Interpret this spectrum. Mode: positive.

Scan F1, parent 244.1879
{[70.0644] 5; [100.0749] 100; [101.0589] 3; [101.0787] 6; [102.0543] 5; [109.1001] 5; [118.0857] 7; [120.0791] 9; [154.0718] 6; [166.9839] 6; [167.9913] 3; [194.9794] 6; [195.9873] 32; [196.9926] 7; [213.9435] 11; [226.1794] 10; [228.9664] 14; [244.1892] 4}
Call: Assigned ions: 226.1794 C13H24NO2+, 100.0749 C5H10NO+. C13H26NO3+; most likely C13H25NO3 as [M+H]+. No structure assigned. Confidence 0.95. Elutes at 460 s.

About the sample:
Organism: Burkholderia
MS platform: impact
This injection: genotype: hmgA variant; extract: ethyl acetate; medium: LB; time: 48 h; strain: Burkholderia cenocepacia J2315 hmgA variant
Title: Burkholderia trimethoprim LB
